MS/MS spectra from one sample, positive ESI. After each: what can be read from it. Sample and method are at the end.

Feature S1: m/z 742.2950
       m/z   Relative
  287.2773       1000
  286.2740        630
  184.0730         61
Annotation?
Unknown. RT 1162 s.

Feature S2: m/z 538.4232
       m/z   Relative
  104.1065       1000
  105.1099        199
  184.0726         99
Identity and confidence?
The ion is C28H61NO6P+. RT 1165 s.
Peak formulas, by exact mass: 104.1065 C5H14NO+; 184.0726 C5H15NO4P+

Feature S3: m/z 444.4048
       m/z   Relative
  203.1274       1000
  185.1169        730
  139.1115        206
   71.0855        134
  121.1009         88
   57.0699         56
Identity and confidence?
The ion is C26H54NO4+. RT 1166 s.
Peak formulas, by exact mass: 57.0699 C4H9+; 71.0855 C5H11+; 121.1009 C9H13+; 139.1115 C9H15O+; 185.1169 C10H17O3+; 203.1274 C10H19O4+

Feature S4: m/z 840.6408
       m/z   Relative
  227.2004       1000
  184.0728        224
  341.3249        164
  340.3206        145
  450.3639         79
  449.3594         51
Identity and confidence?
Not annotated. RT 1167 s.

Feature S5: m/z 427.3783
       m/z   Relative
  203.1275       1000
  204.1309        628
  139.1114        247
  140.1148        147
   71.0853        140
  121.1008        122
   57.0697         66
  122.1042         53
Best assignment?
Likely formula C26H50O4 ([M+H]+, ion C26H51O4+). Likely class: Fatty Acyls. RT 1167 s.
Possible structures for C26H50O4 [M+H]+ (probability): bis (2ethylhexyl) sebacate, CCCCC(CC)COC(=O)CCCCCCCCC(=O)OCC(CC)CCCC 0.30; Dioctyl sebacate, CCCCCCCCOC(=O)CCCCCCCCC(=O)OCCCCCCCC 0.18; bis(6-methylheptyl) decanedioate, CC(C)CCCCCOC(=O)CCCCCCCCC(=O)OCCCCCC(C)C 0.05; bis(2-ethylhexyl) 2-ethyloctanedioate, CCCCC(CC)COC(=O)CCCCCC(CC)C(=O)OCC(CC)CCCC 0.04; not listed 0.43
Peak formulas, by exact mass: 57.0697 C4H9+; 71.0853 C5H11+; 121.1008 C9H13+; 139.1114 C9H15O+; 203.1275 C10H19O4+

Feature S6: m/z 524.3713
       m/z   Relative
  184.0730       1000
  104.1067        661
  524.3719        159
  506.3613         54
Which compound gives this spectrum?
[M+H]+ of LPC 18:0, C26H54NO7P (rule-based lipid annotation). The spectrum gives chain length, not branching or attachment site. RT 1168 s.
Peak formulas, by exact mass: 104.1067 C5H14NO+; 184.0730 C5H15NO4P+; 524.3719 precursor

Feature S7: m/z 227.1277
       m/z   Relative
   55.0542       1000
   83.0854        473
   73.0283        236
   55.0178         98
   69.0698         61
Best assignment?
The ion is C12H19O4+. RT 1168 s.
Peak formulas, by exact mass: 55.0178 C3H3O+ (loss of C9H16O3); 55.0542 C4H7+ (loss of C8H12O4); 69.0698 C5H9+ (loss of C7H10O4); 73.0283 C3H5O2+ (loss of C9H14O2); 83.0854 C6H11+ (loss of C6H8O4)

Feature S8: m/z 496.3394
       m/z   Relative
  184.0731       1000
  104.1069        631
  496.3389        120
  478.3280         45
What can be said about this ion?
Lipid: LPC 16:0 (C24H50NO7P, [M+H]+). RT 1168 s.
Peak formulas, by exact mass: 104.1069 C5H14NO+; 184.0731 C5H15NO4P+; 478.3280 C24H49NO6P+ (loss of H2O); 496.3389 precursor

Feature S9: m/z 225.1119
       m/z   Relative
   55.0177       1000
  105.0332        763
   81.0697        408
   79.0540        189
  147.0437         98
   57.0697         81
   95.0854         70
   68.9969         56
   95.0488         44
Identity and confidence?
The ion is C12H17O4+. RT 1169 s.
Peak formulas, by exact mass: 55.0177 C3H3O+ (loss of C9H14O3); 57.0697 C4H9+ (loss of C8H8O4); 68.9969 C3HO2+ (loss of C9H16O2); 79.0540 C6H7+ (loss of C6H10O4); 81.0697 C6H9+ (loss of C6H8O4); 95.0488 C6H7O+ (loss of C6H10O3); 95.0854 C7H11+ (loss of C5H6O4); 105.0332 C7H5O+ (loss of C5H12O3); 147.0437 C9H7O2+ (loss of C3H10O2)

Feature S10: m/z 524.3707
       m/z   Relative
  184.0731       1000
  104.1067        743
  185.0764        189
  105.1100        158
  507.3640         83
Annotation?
Level 3: LPC 18:0 | C26H54NO7P | [M+H]+. The spectrum gives chain length, not branching or attachment site. RT 1169 s.
Peak formulas, by exact mass: 104.1067 C5H14NO+; 184.0731 C5H15NO4P+

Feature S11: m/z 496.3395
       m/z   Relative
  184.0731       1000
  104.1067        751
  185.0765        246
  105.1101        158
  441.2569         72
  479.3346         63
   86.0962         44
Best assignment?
Fragments are those of a lysophosphatidylcholine. Mass fits LPC 16:0, C24H50NO7P, as [M+H]+. RT 1170 s.
Peak formulas, by exact mass: 86.0962 C5H12N+; 104.1067 C5H14NO+; 184.0731 C5H15NO4P+

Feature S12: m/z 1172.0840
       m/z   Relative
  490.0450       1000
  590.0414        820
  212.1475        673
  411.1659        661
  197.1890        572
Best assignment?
Not annotated. RT 1170 s.

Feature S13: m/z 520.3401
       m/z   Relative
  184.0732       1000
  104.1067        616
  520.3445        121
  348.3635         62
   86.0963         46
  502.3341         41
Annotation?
lysophosphatidylcholine; LPC 18:2; C26H50NO7P; [M+H]+. Double-bond position and branching are not determined. RT 1172 s.
Peak formulas, by exact mass: 86.0963 C5H12N+; 104.1067 C5H14NO+; 184.0732 C5H15NO4P+

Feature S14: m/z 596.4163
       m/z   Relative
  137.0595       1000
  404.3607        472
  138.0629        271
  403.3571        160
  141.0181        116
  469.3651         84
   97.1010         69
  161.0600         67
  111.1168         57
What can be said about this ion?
Likely formula C33H54O8 ([M+NH4]+, ion C33H58NO8+). RT 1172 s.
Peak formulas, by exact mass: 97.1010 C7H13+; 111.1168 C8H15+; 137.0595 C8H9O2+; 141.0181 C6H5O4+; 161.0600 C10H9O2+; 403.3571 C27H47O2+ (loss of C6H11NO6); 469.3651 C31H49O3+ (loss of C2H9NO5)

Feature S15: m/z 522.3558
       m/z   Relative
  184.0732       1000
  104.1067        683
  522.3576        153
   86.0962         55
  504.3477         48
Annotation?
Level 3: LPC 18:1 | C26H52NO7P | [M+H]+. The chain is known only by its carbons and double bonds. RT 1172 s.
Peak formulas, by exact mass: 86.0962 C5H12N+; 104.1067 C5H14NO+; 184.0732 C5H15NO4P+; 522.3576 precursor

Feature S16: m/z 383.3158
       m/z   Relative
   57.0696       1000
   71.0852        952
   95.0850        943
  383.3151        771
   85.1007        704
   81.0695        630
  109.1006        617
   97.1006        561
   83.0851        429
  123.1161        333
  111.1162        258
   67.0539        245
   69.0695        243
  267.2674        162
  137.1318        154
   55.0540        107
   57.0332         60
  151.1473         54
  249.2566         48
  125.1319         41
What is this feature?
The ion is C23H43O4+. Likely class: Glycerolipids. RT 1172 s.
Peak formulas, by exact mass: 55.0540 C4H7+; 57.0332 C3H5O+; 57.0696 C4H9+; 67.0539 C5H7+; 69.0695 C5H9+; 71.0852 C5H11+; 81.0695 C6H9+; 83.0851 C6H11+; 85.1007 C6H13+; 95.0850 C7H11+; 97.1006 C7H13+; 109.1006 C8H13+; 111.1162 C8H15+; 123.1161 C9H15+; 125.1319 C9H17+; 137.1318 C10H17+; 151.1473 C11H19+; 249.2566 C18H33+ (loss of C5H10O4); 267.2674 C18H35O+ (loss of C5H8O3); 383.3151 precursor

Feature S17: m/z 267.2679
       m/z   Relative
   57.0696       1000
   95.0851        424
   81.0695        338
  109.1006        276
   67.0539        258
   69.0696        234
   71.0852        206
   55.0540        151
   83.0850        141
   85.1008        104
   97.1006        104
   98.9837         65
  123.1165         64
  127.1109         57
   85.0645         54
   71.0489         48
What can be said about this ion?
The ion is C18H35O+. Likely class: Fatty Acyls. Possibly an in-source product of S16. RT 1174 s.
Peak formulas, by exact mass: 55.0540 C4H7+; 57.0696 C4H9+; 67.0539 C5H7+; 69.0696 C5H9+ (loss of C13H26O); 71.0489 C4H7O+ (loss of C14H28); 71.0852 C5H11+ (loss of C13H24O); 81.0695 C6H9+ (loss of C12H26O); 83.0850 C6H11+ (loss of C12H24O); 85.0645 C5H9O+ (loss of C13H26); 85.1008 C6H13+ (loss of C12H22O); 95.0851 C7H11+ (loss of C11H24O); 97.1006 C7H13+ (loss of C11H22O); 109.1006 C8H13+ (loss of C10H22O); 123.1165 C9H15+ (loss of C9H20O); 127.1109 C8H15O+ (loss of C10H20)

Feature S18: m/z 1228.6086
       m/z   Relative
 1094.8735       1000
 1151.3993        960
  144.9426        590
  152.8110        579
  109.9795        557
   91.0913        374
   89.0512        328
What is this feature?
No confident match or formula. RT 1176 s.

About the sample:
Sample origin: Homo sapiens
Mass spectrometer: Orbitrap Eclipse
Material: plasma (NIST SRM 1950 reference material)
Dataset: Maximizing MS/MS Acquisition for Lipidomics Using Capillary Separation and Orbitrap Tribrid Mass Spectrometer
Keywords: lipidomics, nanoLC, tribrid instrument
Accession: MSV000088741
